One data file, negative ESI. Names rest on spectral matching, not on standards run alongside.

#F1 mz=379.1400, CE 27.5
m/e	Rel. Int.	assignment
379.1393	3	C19H23O8- precursor
352.1485	9
351.1450	100	C18H23O7- (loss of CO)
333.1347	14	C18H21O6- (loss of CH2O2)
307.1556	12	C17H23O5- (loss of C2O3)
305.1397	4
289.1456	5	C17H21O4- (loss of C2H2O4)
279.1602	6	C16H23O4- (loss of C3O4)
277.1438	4
271.1339	8	C17H19O3-
263.1661	4	C16H23O3-
260.1055	8
245.1545	16	C16H21O2-
235.1701	11
233.1542	4	C15H21O2-
233.1183	6	C14H17O3-
227.1441	2
217.1595	5	C15H21O-
216.1149	9
207.1747	5
207.1385	3
203.0338	4
179.1434	6	C12H19O-
179.1071	2
177.1276	8
177.0543	4
159.0439	9
149.0595	6
125.0233	4
123.0801	4
113.0230	7
95.0488	3
73.0280	3
72.9917	15
71.0488	2
57.0331	2
Annotation: The ion is C19H23O8-.

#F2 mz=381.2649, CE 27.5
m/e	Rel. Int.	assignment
363.2576	3
338.2813	5
337.2746	50	C21H37O3- (loss of CO2)
319.2648	20	C21H35O2- (loss of CH2O3)
310.2874	4
309.2803	100	C20H37O2- (loss of C2O3)
295.2640	21	C19H35O2- (loss of C3H2O3)
293.2503	5
291.2697	24	C20H35O- (loss of C2H2O4)
265.2543	10	C18H33O-
126.0315	7
122.0363	3
108.0204	25
101.1214	2
99.0438	15
98.0359	18
96.9587	36
84.0206	9
81.0330	12
81.0292	3
80.0254	4
79.9560	3
76.0881	2
73.0281	3
71.0489	3
71.0125	3
69.0333	2
59.0125	6
52.9891	2
Annotation: The ion is C22H37O5-.

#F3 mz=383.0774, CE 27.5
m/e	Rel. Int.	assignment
383.0774	100	C20H15O8- precursor
369.0560	2
368.0539	29	C19H12O8-•
340.0596	3	C18H12O7-•
323.0984	2
323.0567	1	C18H11O6- (loss of C2H4O2)
298.0484	8	C16H10O6-•
297.0385	2
295.0607	2	C17H11O5- (loss of C3H4O3)
288.0282	2
285.0408	1
280.0386	1
271.0253	3
269.0457	3	C15H9O5-
267.0669	2	C16H11O4-
265.0501	2	C16H9O4-
256.0376	11	C14H8O5-•
253.0516	1
251.0349	2
243.0295	1
242.0219	1
241.0142	2
228.0433	2
227.0345	5	C13H7O4-
224.0485	1
213.0187	3
211.0397	1
200.0473	1
199.0392	1
125.0231	3
113.0227	2
89.0228	1
87.0073	1
72.9916	1
71.0124	1
59.0124	3
Annotation: Likely formula C20H16O8 ([M-H]-, ion C20H15O8-).

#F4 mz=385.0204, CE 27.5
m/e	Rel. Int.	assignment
385.0202	3	C18H9O10- precursor
341.0307	8	C17H9O8- (loss of CO2)
298.0440	4
297.0405	100	C16H9O6- (loss of C2O4)
271.0613	7
254.0539	2
253.0506	52	C15H9O4-
252.0437	3
236.0476	3
227.0354	1
225.0553	10
224.0477	4
223.0392	2
211.0394	2
209.0602	12
208.0523	5
207.0445	1
197.0602	17
196.0525	1
195.0442	3
189.0179	2
185.0240	1
181.0654	5
180.0573	5
169.0653	1
167.0494	1
165.0700	2
153.0700	2
152.0618	1
147.0075	3
146.0316	2
145.0283	67
144.0204	5
120.0204	4
109.0282	1
101.0383	1
Annotation: The ion is C18H9O10-.

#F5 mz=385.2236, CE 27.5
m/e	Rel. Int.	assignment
385.2234	68	C20H33O7- precursor
367.2128	7	C20H31O6- (loss of H2O)
311.1864	13	C17H27O5- (loss of C3H6O2)
294.1790	2
293.1760	64	C17H25O4- (loss of C3H8O3)
275.1654	11	C17H23O3-
268.2003	2
267.1967	100	C16H27O3-
249.1864	6	C16H25O2-
223.2063	2
207.1751	1
193.1593	1
167.1435	3
91.0385	2
89.0231	1
69.9323	1
59.0124	6
Annotation: The ion is C20H33O7-.

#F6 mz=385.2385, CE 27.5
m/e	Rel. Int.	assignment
385.2387	100	C24H33O4- precursor
341.2497	1	C23H33O2- (loss of CO2)
324.2410	2
323.2381	21	C23H31O- (loss of CH2O3)
321.2217	1	C23H29O- (loss of CH2O2 + H2O)
313.2532	1	C22H33O- (loss of C2O3)
312.2418	2
311.2383	21	C22H31O- (loss of C2H2O3)
309.2224	2	C22H29O- (loss of C2H4O3)
285.2230	1	C20H29O-
283.2070	1
281.1910	1
271.2069	1
258.1964	1
257.1908	6	C18H25O-
253.1619	1
245.1915	1
243.1759	1
231.1749	1	C16H23O-
229.1596	1	C16H21O-
217.1594	1	C15H21O-
215.1436	1
205.1226	1
203.1437	1	C14H19O-
189.1278	1	C13H17O-
175.1121	1	C12H15O-
163.1111	1
161.0957	1
147.0804	1
133.0646	5
121.0282	6
119.0489	17
108.0201	1
107.0490	3
106.0411	7
92.0253	1
Annotation: Likely formula C24H34O4 ([M-H]-, ion C24H33O4-).
Candidates for C24H34O4 [M-H]-, with the chance of each: O=C(O)c1c(O)cccc1CCCCCCCC=CCC=CCC=CCCO (in silico): 0.17; other: 0.83

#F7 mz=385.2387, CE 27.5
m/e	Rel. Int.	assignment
385.2388	100	C24H33O4- precursor
367.2271	1
341.2490	1
324.2427	1
323.2382	26	C23H31O- (loss of CH2O3)
321.2220	1	C23H29O- (loss of CH2O2 + H2O)
307.2067	1
285.2222	1
284.2097	1
283.2070	19	C20H27O-
281.1907	3	C20H25O-
271.2070	6	C19H27O-
269.1899	1
267.1754	1	C19H23O-
257.1909	2	C18H25O-
253.1594	1
243.1756	1
241.1602	1
231.1753	1
229.1596	1	C16H21O-
217.1597	1	C15H21O-
203.1438	2	C14H19O-
189.1281	1
175.1122	1	C12H15O-
161.0966	1
147.0805	1
133.0646	4
121.0282	5
119.0490	18
108.0202	1
107.0491	4
106.0410	6
92.0254	1
88.0487	1
71.0487	2
Annotation: Likely formula C24H34O4 ([M-H]-, ion C24H33O4-).
Candidates for C24H34O4 [M-H]-, with the chance of each: O=C(O)c1c(O)cccc1CCCCCCCC=CCC=CCC=CCCO (in silico): 0.17; other: 0.83

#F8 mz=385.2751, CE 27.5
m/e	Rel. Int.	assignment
385.2751	100	C25H37O3- precursor
342.2885	7
341.2850	92	C24H37O- (loss of CO2)
189.1270	1
175.1116	2
161.0960	1
133.0646	4
121.0283	8
119.0489	18
107.0489	6
106.0409	5
92.0252	1
Annotation: Likely formula C25H38O3 ([M-H]-, ion C25H37O3-).
Candidates for C25H38O3 [M-H]-, with the chance of each: CCCCCC=CCC=CCCCCCCCCc1cccc(O)c1C(=O)O (in silico): 0.09; CCCCC=CCC=CCCCCCCCCCc1cccc(O)c1C(=O)O (in silico): 0.03; other: 0.88

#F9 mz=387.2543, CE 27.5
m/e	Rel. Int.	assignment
387.2545	100	C24H35O4- precursor
343.2624	3
326.2569	1
325.2539	17	C23H33O- (loss of CH2O3)
323.2374	1
272.2101	4
271.2070	83	C19H27O-
257.1905	2
245.1907	1
189.1273	1
175.1113	1
161.0965	1
133.0647	6
121.0282	6
119.0489	20
107.0492	5
106.0411	7
92.0252	2
Annotation: The ion is C24H35O4-.

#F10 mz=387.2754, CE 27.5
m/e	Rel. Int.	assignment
387.2743	47	C21H39O6- precursor
338.7944	2
314.2431	6
313.2386	100	C18H33O4- (loss of C3H6O2)
296.2306	4
295.2278	48	C18H31O3- (loss of C3H8O3)
252.2426	5
251.2380	89	C17H31O-
193.0509	7
192.0425	3
188.8004	2
180.0429	2
179.0341	2
178.0264	6
177.0196	6
167.0348	3
164.0836	3
162.0316	3
161.0454	3
151.0394	4	C8H7O3-
142.8614	2
141.0160	4
121.0284	2
61.9872	5
59.0124	12
Annotation: The ion is C21H39O6-. Class: Fatty Acyls.

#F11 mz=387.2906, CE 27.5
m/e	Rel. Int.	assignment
387.2914	82	C25H39O3- precursor
344.3038	8
343.3006	100	C24H39O- (loss of CO2)
343.2693	4
231.1746	2
217.1587	1
203.1421	1
189.1273	2
175.1107	2
161.0951	1
133.0648	4
121.0282	9
119.0489	11
107.0477	1
106.0411	4
92.0242	1
91.0787	1
Annotation: Likely formula C25H40O3 ([M-H]-, ion C25H39O3-).
Candidates for C25H40O3 [M-H]-, with the chance of each: CCCCCC=CCCCCCCCCCCCc1cccc(O)c1C(=O)O (in silico): 0.09; CCCCCCCCC=CCCCCCCCCc1cccc(O)c1C(=O)O (in silico): 0.05; CCCCCCCCCC=CCCCCCCCc1cccc(O)c1C(=O)O (in silico): 0.05; 2-hydroxy-6-[(Z)-octadec-10-enyl]benzoic acid, CCCCCCCC=CCCCCCCCCCc1cccc(O)c1C(=O)O (in silico): 0.04; other: 0.77

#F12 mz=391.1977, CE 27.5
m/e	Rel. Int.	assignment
391.1996	2	C18H31O9- precursor
331.1764	14	C16H27O7- (loss of C2H4O2)
161.0445	3
113.0230	2
101.0230	4
96.9587	1
85.0281	2
73.0282	1
71.0124	4
61.9870	1
59.0124	100
Annotation: Level 2: 2-(hydroxymethyl)-6-[[(1R,4S)-2,2,4-trimethyl-3-oxabicyclo[2.2.2]octan-5-yl]oxy]oxane-3,4,5-triol | C16H28O7 | [M+CH3COO]- | CC1(C)OC2(C)CCC1CC2OC1OC(CO)C(O)C(O)C1O No standard was run, so an isomer is possible. Belongs to Organic oxygen compounds > Organooxygen compounds.

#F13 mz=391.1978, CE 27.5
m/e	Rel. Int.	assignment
331.1764	14	C16H27O7- (loss of C2H4O2)
191.0705	3
161.0444	5
113.0230	3
101.0231	5
89.0229	2
85.0281	2
73.0280	2
71.0124	5
59.0124	100
Annotation: [M+CH3COO]-, C16H28O7, C1(O)C(O)C(CO)OC(OC2CC3CCC2(C)OC3(C)C)C1O, 2-(hydroxymethyl)-6-[[(1R,4S)-2,2,4-trimethyl-3-oxabicyclo[2.2.2]octan-5-yl]oxy]oxane-3,4,5-triol [level 2] Stereochemistry is not determined. Compound class: Organooxygen compounds.

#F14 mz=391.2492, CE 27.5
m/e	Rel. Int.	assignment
391.2493	100	C23H35O5- precursor
359.2228	15	C22H31O4- (loss of CH4O)
316.2362	8
315.2329	97	C21H31O2- (loss of C2H4O3)
293.1778	1
245.1543	5	C16H21O2-
235.1335	7	C14H19O3-
234.1586	1
233.1545	18	C15H21O2-
203.1434	14
189.1276	2
175.1117	2
133.0645	1
127.1113	2
121.0284	5
119.0488	5
107.0487	2
106.0409	3
59.0124	17
Annotation: The ion is C23H35O5-.

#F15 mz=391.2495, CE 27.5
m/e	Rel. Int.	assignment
391.2494	100	C23H35O5- precursor
374.2414	1
373.2384	14	C23H33O4- (loss of H2O)
373.1918	1
347.2585	2
334.2108	1
333.2074	19	C20H29O4- (loss of C3H6O)
330.2521	2
329.2486	18	C22H33O2- (loss of CH2O3)
315.2325	4	C21H31O2- (loss of C2H4O3)
297.2237	1
290.2205	5
289.2174	68	C19H29O2-
287.2379	5	C20H31O-
287.2027	2
271.2067	2
262.2269	1
261.2221	8	C18H29O-
261.1919	1
259.2069	4	C18H27O-
231.1748	2
219.1386	1
203.1432	1
189.1277	1
121.0281	5
119.0488	3
108.0203	1
107.0485	1
106.0408	3
93.0333	1
92.0252	1
59.0124	9
57.0332	20
Annotation: The ion is C23H35O5-.

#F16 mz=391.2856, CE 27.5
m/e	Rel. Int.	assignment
391.2858	100	C24H39O4- precursor
348.2992	5
347.2957	60	C23H39O2- (loss of CO2)
346.2835	3
345.2802	32	C23H37O2- (loss of CH2O2)
329.2848	3	C23H37O- (loss of CH2O3)
273.2216	1
247.1721	1
233.1544	7	C15H21O2-
205.1591	7	C14H21O-
141.1275	2
121.0281	2
119.0492	1
106.0413	2
92.0751	1
59.0125	2
Annotation: The ion is C24H39O4-.

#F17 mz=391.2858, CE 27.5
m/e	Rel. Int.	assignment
391.2858	100	C24H39O4- precursor
348.2987	4
347.2957	76	C23H39O2- (loss of CO2)
346.2825	2
345.2801	38	C23H37O2- (loss of CH2O2)
329.2854	4	C23H37O- (loss of CH2O3)
317.2855	1
289.2180	3
275.2021	1
261.2230	2
247.2066	1
121.0281	4
119.0492	2
108.0201	1
106.0411	4
92.0806	1
92.0745	1
92.0252	1
85.0645	1
59.0124	7
Annotation: The ion is C24H39O4-. Class: Fatty Acyls.

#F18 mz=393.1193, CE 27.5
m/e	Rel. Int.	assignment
393.1187	84	C19H21O9- precursor
375.1083	8	C19H19O8- (loss of H2O)
365.1237	15	C18H21O8- (loss of CO)
348.1177	7
347.1138	100	C18H19O7- (loss of CH2O2)
329.1034	11	C18H17O6- (loss of CH2O2 + H2O)
319.1547	7
319.1182	9	C17H19O6- (loss of C2H2O3)
303.1239	9	C17H19O5- (loss of C2H2O4)
285.1139	10	C17H17O4-
275.1291	24	C16H19O4-
262.0486	7
257.1183	19	C16H17O3-
231.1384	5	C15H19O2-
229.1235	11	C15H17O2-
228.0420	7
213.1282	4	C15H17O-
207.1020	7	C12H15O3-
204.0418	4
203.0346	7	C11H7O4-
201.1277	7
200.0470	11
191.0340	6
190.0265	7
189.0916	4	C12H13O2-
189.0188	7
177.0184	62
173.1328	6
172.0517	5
167.0342	4	C8H7O4-
163.0385	5
159.0442	5
149.0232	25
121.0282	12
72.9917	14
59.0124	20
Annotation: The ion is C19H21O9-.

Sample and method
Organism listed for the study: Ginkgo biloba
MS platform: Q Exactive
Dataset: Reference metabolome of Ginkgo biloba, several tissues, redundant spectra removed
